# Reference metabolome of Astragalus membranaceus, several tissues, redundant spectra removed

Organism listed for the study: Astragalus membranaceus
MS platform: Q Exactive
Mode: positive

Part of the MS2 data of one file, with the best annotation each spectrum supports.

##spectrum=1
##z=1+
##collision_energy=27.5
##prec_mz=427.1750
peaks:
133.0649:6 "C9H9O+"
136.0522:6
148.0520:7
166.0624:28 "C9H10O3+•"
175.0751:9 "C11H11O2+"
181.0859:100 "C10H13O3+"
190.0621:20 "C11H10O3+•"
199.0754:40 "C13H11O2+"
205.0860:48 "C12H13O3+"
261.0907:9 "C18H13O2+"
273.0911:6
289.0861:17
290.0932:8
293.1174:12 "C19H17O3+"
303.1016:10
304.1095:12 "C20H16O3+•"
305.1162:32
321.1121:62 "C20H17O4+"
335.1269:17
336.1352:57 "C21H20O4+•"
337.1059:6
367.1539:68 "C22H23O5+"
$$$$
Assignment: The ion is C24H27O7+.

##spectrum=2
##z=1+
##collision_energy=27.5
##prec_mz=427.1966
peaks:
69.0346:11 "C4H5O+"
70.0659:13
93.0705:9 "C7H9+"
95.0498:14 "C6H7O+"
105.0705:12 "C8H9+"
109.0653:11 "C7H9O+"
119.0859:13 "C9H11+"
121.0651:10 "C8H9O+"
131.0855:9 "C10H11+"
135.0808:21 "C9H11O+"
147.0804:10 "C10H11O+"
159.0806:10 "C11H11O+"
159.1169:10 "C12H15+"
161.0963:16 "C11H13O+"
165.0906:12 "C10H13O2+"
175.0758:20 "C11H11O2+"
175.1115:15 "C12H15O+"
187.1124:14 "C13H15O+"
201.1274:12 "C14H17O+"
203.1066:10 "C13H15O2+"
247.1327:35 "C15H19O3+"
265.1434:100 "C15H21O4+"
$$$$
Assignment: Formula C21H30O9 ([M+H]+), rings plus double bonds: 7. No structure assigned.

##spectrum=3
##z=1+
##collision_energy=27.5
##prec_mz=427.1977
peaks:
87.0558:1
103.0548:1
115.0508:1
120.0810:100 "C8H10N+"
161.1071:1
166.0861:3
177.1025:2
217.0971:1
262.1187:9 "C13H16N3O3+"
313.1549:4 "C18H21N2O3+"
337.1270:1
409.1885:1
$$$$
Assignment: C22H27N4O5+; most likely C22H26N4O5 as [M+H]+. No structure assigned. Class: Polypeptides.
Ranked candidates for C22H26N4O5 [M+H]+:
NCC(=O)NCC(=O)NC(Cc1ccccc1)C(=O)NC(Cc1ccccc1)C(=O)O (in silico) (17%)
none of these (83%)

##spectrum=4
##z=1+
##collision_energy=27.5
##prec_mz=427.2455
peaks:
67.0553:1 "C5H7+"
95.0859:1 "C7H11+"
109.1015:2 "C8H13+"
167.1044:12 "C8H16NaO2+"
171.0057:1
189.0164:7 "C8H6NaO4+"
315.1199:3 "C16H20NaO5+"
393.8620:1
410.3994:1
427.2462:100 "C24H36NaO5+ precursor"
$$$$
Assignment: C24H36NaO5+; most likely C24H36O5 as [M+Na]+. No structure assigned. Class: Benzene and substituted derivatives.
Ranked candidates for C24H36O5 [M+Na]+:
CCCCC(CC)COC(=O)c1ccccc1C(=O)OCC(CC)CCC(C)=O (in silico) (8%)
2-O-octanoyl 1-O-octyl benzene-1,2-dicarboxylate, CCCCCCCCOC(=O)c1ccccc1C(=O)OC(=O)CCCCCCC (5%)
none of these (87%)

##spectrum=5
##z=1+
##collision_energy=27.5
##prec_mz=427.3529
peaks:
57.0708:3
71.0863:2
72.0452:12 "C3H6NO+"
83.0860:2
97.1018:2
107.0857:2
125.0961:2
170.1174:6 "C9H16NO2+"
212.2365:3
230.2480:13 "C14H32NO+"
240.2320:100 "C15H30NO+"
258.2424:6 "C15H32NO2+"
409.3785:4
410.3205:3
427.3484:9
$$$$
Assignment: Tentative composition C24H47N2O4+.

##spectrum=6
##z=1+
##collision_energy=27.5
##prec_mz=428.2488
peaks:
57.0345:14 "C3H5O+"
61.0293:5 "C2H5O2+"
69.0343:56 "C4H5O+"
73.0292:18 "C3H5O2+"
81.0341:7 "C5H5O+"
85.0291:100 "C4H5O2+"
87.0446:53 "C4H7O2+"
91.0394:5 "C3H7O3+"
97.0289:69 "C5H5O2+"
99.0444:6 "C5H7O2+"
103.0396:2
109.0290:9 "C6H5O2+"
115.0393:74 "C5H7O3+"
127.0390:25 "C6H7O3+"
133.0497:69 "C5H9O4+"
145.0495:39 "C6H9O4+"
150.0760:8 "C5H12NO4+"
163.0602:20 "C6H11O5+"
259.0815:11
277.0917:2
279.1794:6
295.1017:12
$$$$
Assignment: C18H38NO10+; most likely C18H34O10 as [M+NH4]+. No structure assigned. Class: Fatty Acyls.

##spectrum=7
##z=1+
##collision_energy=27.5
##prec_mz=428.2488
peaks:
57.0344:20 "C3H5O+"
59.0500:3
69.0343:64 "C4H5O+"
73.0291:4
81.0342:3
85.0291:100 "C4H5O2+"
86.0972:3
87.0446:67 "C4H7O2+"
91.0397:6 "C3H7O3+"
97.0289:76 "C5H5O2+"
103.0392:3
109.0288:8 "C6H5O2+"
114.0917:9
115.0393:92 "C5H7O3+"
127.0391:27 "C6H7O3+"
133.0496:77 "C5H9O4+"
145.0496:39 "C6H9O4+"
150.0761:7 "C5H12NO4+"
163.0599:21 "C6H11O5+"
259.0820:11
279.1801:8 "C13H27O6+"
295.1027:12
$$$$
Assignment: C18H38NO10+; most likely C18H34O10 as [M+NH4]+. No structure assigned. Class: Fatty Acyls.

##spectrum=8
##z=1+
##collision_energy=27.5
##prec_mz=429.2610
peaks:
63.0872:1
115.0087:1
121.0129:1 "C3H5O5+"
149.9015:1
169.1201:2 "C8H18NaO2+"
189.0162:5 "C8H6NaO4+"
317.1360:5 "C16H22NaO5+"
429.2605:100 "C24H38NaO5+ precursor"
$$$$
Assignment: The ion is C24H38NaO5+.

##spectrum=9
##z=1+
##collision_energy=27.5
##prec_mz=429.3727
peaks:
57.0709:18 "C4H9+"
69.0706:5 "C5H9+"
71.0863:14 "C5H11+"
81.0707:8 "C6H9+"
85.1019:7 "C6H13+"
95.0861:7 "C7H11+"
109.1014:4
137.0960:7 "C9H13O+"
139.0752:2
149.0961:12 "C10H13O+"
159.1163:2
163.1120:20 "C11H15O+"
165.0912:100 "C10H13O2+"
173.1327:2
175.1116:7 "C12H15O+"
177.0913:14 "C11H13O2+"
187.1119:4 "C13H15O+"
189.1275:2
191.1069:13 "C12H15O2+"
205.1225:13 "C13H17O2+"
219.1378:4
429.3725:87 "C29H49O2+ precursor"
$$$$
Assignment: The ion is C29H49O2+. Class: Prenol lipids.
Ranked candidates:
Cc1c(C)c2c(c(C)c1O)C=CC(C)(CCCC(C)CCCC(C)CCCC(C)C)O2 as [M+H]+ (12%)
Tocopherylquinone, CC1=C(C)C(=O)C(CCC(C)(O)CCCC(C)CCCC(C)CCCC(C)C)=C(C)C1=O as [M+H-H2O]+ (9%)
Cc1c(C)c2c(c(C)c1O)CCC(C)(CCCC(C)CCCC(C)CCCC(C)(C)O)O2 as [M+H-H2O]+ (4%)
13-hydroxy-alpha-tocopherol, Cc1c(C)c2c(c(C)c1O)CCC(C)(CCCC(C)CCCC(C)CCCC(C)CO)O2 as [M+H-H2O]+ (3%)
none of these (72%)

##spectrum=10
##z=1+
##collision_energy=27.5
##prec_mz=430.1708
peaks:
85.0292:2
86.0973:1
103.0394:1
106.0656:100 "C7H8N+"
124.0761:1
127.0390:2
$$$$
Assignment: The ion is C19H28NO10+.

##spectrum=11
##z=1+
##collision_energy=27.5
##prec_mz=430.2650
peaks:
57.0345:7 "C3H5O+"
59.0501:100 "C3H7O+"
69.0343:2
70.0658:2
84.0814:1
85.0292:9 "C4H5O2+"
86.0971:5
97.0291:3
99.0445:1
99.0810:2
109.0290:3
117.0913:22 "C6H13O2+"
127.0394:4
145.0497:3
163.1117:2
164.1156:4
175.1328:4
251.1853:77 "C12H27O5+"
413.2365:1
$$$$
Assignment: C18H40NO10+; most likely C18H36O10 as [M+NH4]+. No structure assigned.

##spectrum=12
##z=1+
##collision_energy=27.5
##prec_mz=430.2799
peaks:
60.0452:1
69.0344:1
81.0342:2
84.0451:5 "C4H6NO+"
96.0450:11 "C5H6NO+"
97.0288:2
98.0606:8 "C5H8NO+"
104.0711:1
109.0286:4 "C6H5O2+"
126.0552:20 "C6H8NO2+"
127.0392:2
136.0619:3
138.0551:100 "C7H8NO2+"
144.0657:19 "C6H10NO3+"
168.0656:17 "C8H10NO3+"
186.0763:21 "C8H12NO4+"
204.0864:4 "C8H14NO5+"
430.2780:7 "C22H40NO7+ precursor"
$$$$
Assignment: The ion is C22H40NO7+. Class: Organooxygen compounds.
Ranked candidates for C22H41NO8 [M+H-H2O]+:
CCCCCCCCCCCC(O)CC(=O)OC1C(O)C(CO)OC(O)C1NC(C)=O (9%)
none of these (91%)

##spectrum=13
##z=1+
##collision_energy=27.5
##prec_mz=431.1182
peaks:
81.0342:1
85.0290:2
127.0391:2
137.0599:5 "C8H9O2+"
141.0547:7 "C7H9O3+"
165.0547:26 "C9H9O3+"
183.0653:100 "C9H11O4+"
431.1184:1 "C18H23O12+ precursor"
$$$$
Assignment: The ion is C18H23O12+. Class: Organooxygen compounds.

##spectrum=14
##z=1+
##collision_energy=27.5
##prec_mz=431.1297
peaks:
70.0660:2
119.0606:6 "C7H7N2+"
137.0712:2
147.0553:1
149.0708:6 "C8H9N2O+"
165.0659:33 "C8H9N2O2+"
166.0737:7
183.0765:100 "C8H11N2O3+"
207.0591:2
251.0486:1
431.1279:5 "C17H23N2O11+ precursor"
$$$$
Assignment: Ion C17H23N2O11+; neutral C17H22N2O11, RDBE 8; structure open.

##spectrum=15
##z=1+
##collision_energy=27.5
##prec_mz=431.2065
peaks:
69.0344:2
83.0499:2
105.0704:3
107.0860:2
111.0442:1
119.0857:1
123.0808:2
129.0550:2
133.0650:100 "C9H9O+"
151.0748:1
279.1226:4 "C15H19O5+"
297.1332:7 "C15H21O6+"
349.1691:1
$$$$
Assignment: C24H31O7+; most likely C24H30O7 as [M+H]+. No structure assigned. Class: Benzene and substituted derivatives.

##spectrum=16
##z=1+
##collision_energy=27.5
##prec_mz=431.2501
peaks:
69.0707:4 "C5H9+"
70.0659:1
72.0817:1
75.0561:2
84.0450:2
86.0971:100 "C5H12N+"
102.0555:1
129.1026:1
130.0497:3
143.1180:23 "C7H15N2O+"
148.0604:12 "C5H10NO4+"
171.1127:8 "C8H15N2O2+"
239.1753:1
261.1444:8 "C11H21N2O5+"
284.1970:9 "C14H26N3O3+"
318.1663:2
431.2502:25 "C19H35N4O7+ precursor"
$$$$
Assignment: C19H35N4O7+; most likely C19H34N4O7 as [M+H]+. No structure assigned.
Ranked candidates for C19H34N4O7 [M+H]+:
CCC(C)C(NC(=O)CN)C(=O)NC(C(=O)NC(CCC(=O)O)C(=O)O)C(C)CC (in silico) (8%)
CCC(C)C(NC(=O)CN)C(=O)NC(CC(C)C)C(=O)NC(CCC(=O)O)C(=O)O (in silico) (4%)
CC(C)CC(N)C(=O)NCC(=O)NC(CC(C)C)C(=O)NC(CCC(=O)O)C(=O)O (4%)
none of these (84%)

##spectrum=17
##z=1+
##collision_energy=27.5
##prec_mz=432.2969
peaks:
55.0551:1
67.0550:1
69.0707:1
81.0705:1
83.0863:1
93.0703:1
95.0860:2
97.1018:2
107.0860:1
125.0965:2
135.1169:1
136.0619:100 "C5H6N5+"
137.0599:2
153.1276:1
277.1803:1
351.2166:4
432.2968:39 "C23H38N5O3+ precursor"
$$$$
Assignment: C23H38N5O3+; most likely C23H37N5O3 as [M+H]+. No structure assigned. Class: Imidazopyrimidines.
Ranked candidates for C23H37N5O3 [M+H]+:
O=C(O)CCCCCCCCCCCCCCCCC(=O)Nc1ncnc2nc[nH]c12 (in silico) (13%)
9-(6-aminopurin-9-yl)-8-oxooctadecanoic acid, CCCCCCCCCC(C(=O)CCCCCCC(=O)O)n1cnc2c(N)ncnc21 (5%)
10-(6-aminopurin-9-yl)-8-oxooctadecanoic acid, CCCCCCCCC(CC(=O)CCCCCCC(=O)O)n1cnc2c(N)ncnc21 (3%)
none of these (79%)

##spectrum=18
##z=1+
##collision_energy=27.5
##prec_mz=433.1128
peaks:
57.0343:1
69.0343:5 "C4H5O+"
85.0291:2
87.0446:3
97.0290:2
115.0391:2
133.0494:1
286.0468:1
301.0705:100 "C16H13O6+"
313.0692:2
343.0803:1
$$$$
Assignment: The ion is C21H21O10+. Class: Flavonoids.

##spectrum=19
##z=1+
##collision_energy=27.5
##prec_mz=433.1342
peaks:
69.0343:1
81.0344:2
85.0292:6 "C4H5O2+"
97.0290:4
99.0446:4 "C5H7O2+"
103.0395:5 "C4H7O3+"
109.0289:3
127.0392:100 "C6H7O3+"
145.0497:3
433.1342:2 "C18H25O12+ precursor"
$$$$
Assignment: C18H25O12+; most likely C18H24O12 as [M+H]+. No structure assigned. Class: Saccharolipids.
Ranked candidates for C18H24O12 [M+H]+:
Licoagroside B, Cc1occc(=O)c1OC1OC(COC(=O)CC(C)(O)CC(=O)O)C(O)C(O)C1O (30%)
none of these (70%)

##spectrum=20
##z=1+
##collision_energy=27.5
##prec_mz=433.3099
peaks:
67.0551:13 "C5H7+"
81.0705:14 "C6H9+"
95.0860:9 "C7H11+"
105.0703:10 "C8H9+"
107.0859:13 "C8H11+"
109.1016:44 "C8H13+"
119.0858:19 "C9H11+"
121.1014:9 "C9H13+"
133.1013:12 "C10H13+"
135.0804:13 "C9H11O+"
145.1011:11 "C11H13+"
147.1166:8 "C11H15+"
149.0964:7 "C10H13O+"
157.1010:7 "C12H13+"
159.1169:8 "C12H15+"
161.0962:6 "C11H13O+"
173.1319:7 "C13H17+"
175.1481:19 "C13H19+"
185.1326:11 "C14H17+"
215.1430:11 "C15H19O+"
415.2993:11 "C30H39O+"
433.3101:100 "C30H41O2+ precursor"
$$$$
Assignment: The ion is C30H41O2+. Class: Prenol lipids.

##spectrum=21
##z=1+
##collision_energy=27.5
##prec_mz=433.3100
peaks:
67.0551:12 "C5H7+"
81.0706:10 "C6H9+"
85.0291:21 "C4H5O2+"
93.0705:15 "C7H9+"
95.0861:39 "C7H11+"
105.0704:9 "C8H9+"
107.0859:13 "C8H11+"
119.0857:19 "C9H11+"
121.1014:13 "C9H13+"
123.0807:13 "C8H11O+"
133.1012:12 "C10H13+"
141.0912:19 "C8H13O2+"
145.1012:19 "C11H13+"
147.1169:8 "C11H15+"
149.1328:8 "C11H17+"
157.1012:11 "C12H13+"
159.1174:9 "C12H15+"
171.1169:15 "C13H15+"
185.1329:9 "C14H17+"
237.1638:9 "C18H21+"
415.2990:22 "C30H39O+"
433.3101:100 "C30H41O2+ precursor"
$$$$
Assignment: The ion is C30H41O2+.

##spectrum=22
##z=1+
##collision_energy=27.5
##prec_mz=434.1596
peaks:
292.0957:2
320.0916:8 "C19H14NO4+"
321.1000:4
336.1228:100 "C20H18NO4+"
345.0434:1
434.1603:32 "C25H24NO6+ precursor"
$$$$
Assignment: The ion is C25H24NO6+.
Ranked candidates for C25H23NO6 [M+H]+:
COc1ccc2c(c1)c(C=C1Oc3c(ccc(OC(=O)C4CCCO4)c3C)C1=O)cn2C (15%)
COc1ccc2c(c1)c(C=C1Oc3cc(OC(=O)C4CCCO4)cc(C)c3C1=O)cn2C (11%)
CCn1cc(C=C2Oc3cc(OC(=O)C4CCCO4)ccc3C2=O)c2cc(OC)ccc21 (4%)
none of these (70%)

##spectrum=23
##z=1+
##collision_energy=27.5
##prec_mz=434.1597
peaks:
292.0963:8 "C18H14NO3+"
304.0966:1
306.0758:3
320.0917:12 "C19H14NO4+"
321.0994:28 "C19H15NO4+•"
336.1227:100 "C20H18NO4+"
434.1598:30 "C25H24NO6+ precursor"
$$$$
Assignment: The ion is C25H24NO6+.

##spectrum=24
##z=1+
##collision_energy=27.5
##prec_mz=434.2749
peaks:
55.0552:2
69.0341:1
69.0706:4
81.0706:8 "C6H9+"
83.0862:5 "C6H11+"
85.0291:11 "C4H5O2+"
85.0654:2
93.0704:4 "C7H9+"
95.0860:17 "C7H11+"
97.1018:4
99.0808:7 "C6H11O+"
107.0860:20 "C8H11+"
109.1016:4 "C8H13+"
121.1014:38 "C9H13+"
127.0392:3
135.1171:10 "C10H15+"
137.1325:5 "C10H17+"
149.1327:4 "C11H17+"
177.1638:100 "C13H21+"
195.1745:22 "C13H23O+"
255.1953:11 "C15H27O3+"
336.1228:5
$$$$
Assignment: C21H40NO8+; most likely C21H36O8 as [M+NH4]+. No structure assigned. Class: Carboxylic acids and derivatives.

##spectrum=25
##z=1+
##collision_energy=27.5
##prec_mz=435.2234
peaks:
56.0504:2
58.0662:2
70.0660:22 "C4H8N+"
74.0608:22 "C3H8NO+"
84.0449:7 "C4H6NO+"
86.0969:3
114.0554:10 "C5H8NO2+"
116.0710:75 "C5H10NO2+"
120.0810:100 "C8H10N+"
142.0863:3
153.1019:2
181.0972:6 "C9H13N2O2+"
186.0910:2
191.1178:55 "C11H15N2O+"
199.1076:20 "C9H15N2O3+"
217.1184:31 "C9H17N2O4+"
219.1127:16 "C12H15N2O2+"
227.1030:14 "C10H15N2O4+"
249.1228:6 "C13H17N2O3+"
320.1606:37 "C16H22N3O4+"
346.1761:3
417.2132:44 "C21H29N4O5+"
$$$$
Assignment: C21H31N4O6+; most likely C21H30N4O6 as [M+H]+. No structure assigned. Class: Polypeptides.
Ranked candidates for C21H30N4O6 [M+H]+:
CC(N)C(=O)NC(Cc1ccccc1)C(=O)NC(C(=O)N1CCCC1C(=O)O)C(C)O (in silico) (20%)
none of these (80%)
